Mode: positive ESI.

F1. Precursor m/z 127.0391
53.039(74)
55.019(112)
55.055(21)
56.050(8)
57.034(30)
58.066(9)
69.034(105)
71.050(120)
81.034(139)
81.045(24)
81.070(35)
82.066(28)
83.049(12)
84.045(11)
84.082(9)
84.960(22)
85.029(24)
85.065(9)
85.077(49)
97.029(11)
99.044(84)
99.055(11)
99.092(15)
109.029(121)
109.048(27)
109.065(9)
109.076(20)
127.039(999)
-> Ion formula C6H7O3+; adduct and structure open. Estimated probability 1.00. Eluted at 1.0 min.

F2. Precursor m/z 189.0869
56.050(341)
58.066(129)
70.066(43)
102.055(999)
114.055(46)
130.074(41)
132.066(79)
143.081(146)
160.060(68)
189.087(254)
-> Ion formula C7H13N2O4+; adduct and structure open. Possibly formed in the source. Estimated probability 1.00. Eluted at 1.0 min.

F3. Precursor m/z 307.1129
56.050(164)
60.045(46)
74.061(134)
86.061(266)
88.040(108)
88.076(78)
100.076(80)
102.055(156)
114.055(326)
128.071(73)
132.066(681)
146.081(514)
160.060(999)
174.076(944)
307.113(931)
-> Likely formula C11H18N2O8 ([M+H]+, ion C11H19N2O8+). Class: Carboxylic acids and derivatives. Estimated probability 0.99. Eluted at 1.0 min.
Structure candidates for C11H18N2O8 [M+H]+, most likely first: 14% CC(C(=O)O)N(CCN(CC(=O)O)CC(=O)O)CC(=O)O; 4% COC(=O)CN(CCN(CC(=O)O)CC(=O)O)CC(=O)O (in silico); 3% CC(CN(CC(=O)O)CC(=O)O)N(CC(=O)O)CC(=O)O; 79% not listed

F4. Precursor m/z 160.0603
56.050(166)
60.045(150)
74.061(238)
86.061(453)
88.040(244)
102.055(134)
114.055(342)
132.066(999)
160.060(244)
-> Ion formula C6H10NO4+; adduct and structure open. Possibly formed in the source. Estimated probability 1.00. Eluted at 1.0 min.

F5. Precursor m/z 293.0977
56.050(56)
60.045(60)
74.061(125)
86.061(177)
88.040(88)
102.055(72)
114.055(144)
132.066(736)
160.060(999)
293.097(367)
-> [M+H]+, C10H16N2O8, O=C(O)CN(CCN(CC(=O)O)CC(=O)O)CC(=O)O, EDTA [level 2]. Eluted at 1.0 min.

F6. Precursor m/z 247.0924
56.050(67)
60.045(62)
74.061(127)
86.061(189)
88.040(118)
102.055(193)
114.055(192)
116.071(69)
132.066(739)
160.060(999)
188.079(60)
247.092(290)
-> Ion formula C9H15N2O6+; adduct and structure open. Estimated probability 1.00. Eluted at 1.0 min.
Structure candidates, most likely first: 17% O=C(O)CN(CO)CCN(CC(=O)O)CC(=O)O as [M+H-H2O]+; 6% C=[N+](CCN(CC(=O)O)CC(=O)O)CC(=O)O as [M]+; 77% not listed

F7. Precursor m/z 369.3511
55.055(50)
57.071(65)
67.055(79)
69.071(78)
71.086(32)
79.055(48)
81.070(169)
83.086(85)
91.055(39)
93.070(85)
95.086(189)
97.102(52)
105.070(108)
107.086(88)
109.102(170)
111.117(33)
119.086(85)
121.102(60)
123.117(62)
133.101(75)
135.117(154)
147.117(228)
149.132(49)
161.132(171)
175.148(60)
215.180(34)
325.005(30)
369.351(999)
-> Ion formula C27H45+; adduct and structure open. Estimated probability 1.00. Eluted at 1.0 min.
Structure candidates, most likely first: 18% Cholestan-3-One, CC(C)CCCC(C)C1CCC2C3CCC4CC(=O)CCC4(C)C3CCC12C as [M+H-H2O]+; 7% 5-beta-cholestan-3-beta,6-beta-diol, CC(C)CCCC(C)C1CCC2C3CC(O)C4CC(O)CCC4(C)C3CCC12C as [M+H-2H2O]+; 6% 5beta-cholestane-3alpha,7alpha-diol, CC(C)CCCC(C)C1CCC2C3C(O)CC4CC(O)CCC4(C)C3CCC12C as [M+H-2H2O]+; 6% 5alpha-Hydroxycholesterol, CC(C)CCCC(C)C1CCC2C3CCC4(O)CC(O)CCC4(C)C3CCC12C as [M+H-2H2O]+; 5% CC(C)CCCC(C)C1CCC2C3CCC4CC(O)CC(O)C4(C)C3CCC12C as [M+H-2H2O]+; 58% not listed

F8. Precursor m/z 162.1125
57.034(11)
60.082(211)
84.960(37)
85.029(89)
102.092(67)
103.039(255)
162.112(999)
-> Ion formula C7H16NO3+; adduct and structure open. Estimated probability 1.00. Eluted at 1.0 min.

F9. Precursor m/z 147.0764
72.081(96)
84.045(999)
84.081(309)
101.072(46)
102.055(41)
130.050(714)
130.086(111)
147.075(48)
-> [M+H]+ of Glutamine (C5H10N2O3); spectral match. N=C(O)CCC(N)C(=O)O. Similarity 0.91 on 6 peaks. Eluted at 1.0 min.

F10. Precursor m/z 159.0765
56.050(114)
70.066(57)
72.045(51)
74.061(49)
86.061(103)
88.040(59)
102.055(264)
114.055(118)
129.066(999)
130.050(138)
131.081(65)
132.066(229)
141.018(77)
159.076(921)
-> Ion formula C6H11N2O3+; adduct and structure open. Class: Carboxylic acids and derivatives. Estimated probability 0.97. Eluted at 1.0 min.

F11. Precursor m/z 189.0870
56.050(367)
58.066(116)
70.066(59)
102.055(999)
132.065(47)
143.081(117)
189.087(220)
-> Ion formula C7H13N2O4+; adduct and structure open. Possibly formed in the source. Estimated probability 1.00. Eluted at 1.1 min.

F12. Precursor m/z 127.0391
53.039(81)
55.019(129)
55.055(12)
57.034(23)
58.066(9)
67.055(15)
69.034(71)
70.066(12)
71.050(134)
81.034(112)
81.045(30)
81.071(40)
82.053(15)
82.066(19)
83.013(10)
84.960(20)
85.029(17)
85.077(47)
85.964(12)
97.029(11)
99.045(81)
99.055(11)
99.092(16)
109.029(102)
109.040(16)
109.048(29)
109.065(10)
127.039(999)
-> Ion formula C6H7O3+; adduct and structure open. Estimated probability 1.00. Eluted at 1.1 min.

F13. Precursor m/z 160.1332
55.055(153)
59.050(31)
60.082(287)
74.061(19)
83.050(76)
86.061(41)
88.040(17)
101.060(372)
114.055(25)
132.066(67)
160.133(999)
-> Ion formula C8H18NO2+; adduct and structure open. Estimated probability 1.00. Eluted at 1.1 min.

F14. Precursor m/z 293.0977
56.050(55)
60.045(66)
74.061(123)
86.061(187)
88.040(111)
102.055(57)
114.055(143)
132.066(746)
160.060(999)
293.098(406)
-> C10H16N2O8, seen as [M+H]+. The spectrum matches EDTA, O=C(O)CN(CCN(CC(=O)O)CC(=O)O)CC(=O)O (MSI level 2). Eluted at 1.1 min.

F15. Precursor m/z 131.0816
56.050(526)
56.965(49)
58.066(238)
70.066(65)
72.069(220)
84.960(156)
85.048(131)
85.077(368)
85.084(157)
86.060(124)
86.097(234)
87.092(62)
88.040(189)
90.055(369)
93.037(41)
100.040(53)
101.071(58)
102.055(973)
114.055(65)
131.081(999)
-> Ion formula C5H11N2O2+; adduct and structure open. Estimated probability 0.97. Eluted at 1.1 min.

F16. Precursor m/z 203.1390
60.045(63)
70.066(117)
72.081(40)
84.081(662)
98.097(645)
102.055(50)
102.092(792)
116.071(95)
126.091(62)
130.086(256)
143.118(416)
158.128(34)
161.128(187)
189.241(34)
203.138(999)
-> Ion formula C9H19N2O3+; adduct and structure open. Class: Carboxylic acids and derivatives. Estimated probability 1.00. Eluted at 1.1 min.

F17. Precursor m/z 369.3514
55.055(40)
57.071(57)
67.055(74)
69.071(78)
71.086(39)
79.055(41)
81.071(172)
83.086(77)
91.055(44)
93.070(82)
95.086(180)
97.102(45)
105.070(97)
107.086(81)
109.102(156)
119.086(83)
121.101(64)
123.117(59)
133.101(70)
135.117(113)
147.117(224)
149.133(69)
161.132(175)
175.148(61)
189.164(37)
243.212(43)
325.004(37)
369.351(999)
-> Ion formula C27H45+; adduct and structure open. Class: Steroids and steroid derivatives. Estimated probability 1.00. Eluted at 1.1 min.
Structure candidates, most likely first: 18% Cholestan-3-One, CC(C)CCCC(C)C1CCC2C3CCC4CC(=O)CCC4(C)C3CCC12C as [M+H-H2O]+; 7% 5-beta-cholestan-3-beta,6-beta-diol, CC(C)CCCC(C)C1CCC2C3CC(O)C4CC(O)CCC4(C)C3CCC12C as [M+H-2H2O]+; 6% 5beta-cholestane-3alpha,7alpha-diol, CC(C)CCCC(C)C1CCC2C3C(O)CC4CC(O)CCC4(C)C3CCC12C as [M+H-2H2O]+; 6% 5alpha-Hydroxycholesterol, CC(C)CCCC(C)C1CCC2C3CCC4(O)CC(O)CCC4(C)C3CCC12C as [M+H-2H2O]+; 5% CC(C)CCCC(C)C1CCC2C3CCC4CC(O)CC(O)C4(C)C3CCC12C as [M+H-2H2O]+; 58% not listed

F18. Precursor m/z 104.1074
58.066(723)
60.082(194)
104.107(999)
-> Ion formula C5H14NO+; adduct and structure open. Estimated probability 1.00. Eluted at 1.1 min.

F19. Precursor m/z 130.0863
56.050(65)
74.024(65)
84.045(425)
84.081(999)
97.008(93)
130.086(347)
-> Ion formula C6H12NO2+; adduct and structure open. Estimated probability 1.00. Eluted at 1.1 min.

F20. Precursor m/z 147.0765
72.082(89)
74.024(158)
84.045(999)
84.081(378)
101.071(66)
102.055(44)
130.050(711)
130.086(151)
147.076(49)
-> C5H10N2O3, seen as [M+H]+. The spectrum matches Glutamine, NC(CCC(=N)O)C(=O)O (MSI level 2). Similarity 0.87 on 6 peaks. Eluted at 1.1 min.

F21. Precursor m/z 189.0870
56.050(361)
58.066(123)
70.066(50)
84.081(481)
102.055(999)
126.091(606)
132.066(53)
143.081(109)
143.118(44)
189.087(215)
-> Ion formula C7H13N2O4+; adduct and structure open. Possibly formed in the source. Estimated probability 0.99. Eluted at 1.2 min.

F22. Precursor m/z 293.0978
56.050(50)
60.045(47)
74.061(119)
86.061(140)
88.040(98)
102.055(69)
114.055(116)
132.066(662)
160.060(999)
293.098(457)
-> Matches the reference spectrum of EDTA. Formula C10H16N2O8, ion [M+H]+, structure O=C(O)CN(CCN(CC(=O)O)CC(=O)O)CC(=O)O. Eluted at 1.2 min.

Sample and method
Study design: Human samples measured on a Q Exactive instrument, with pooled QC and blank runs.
Method: Q Exactive
Run type: pooled QC
Dataset: data grenoble-08-06-2020-blabla
Accession: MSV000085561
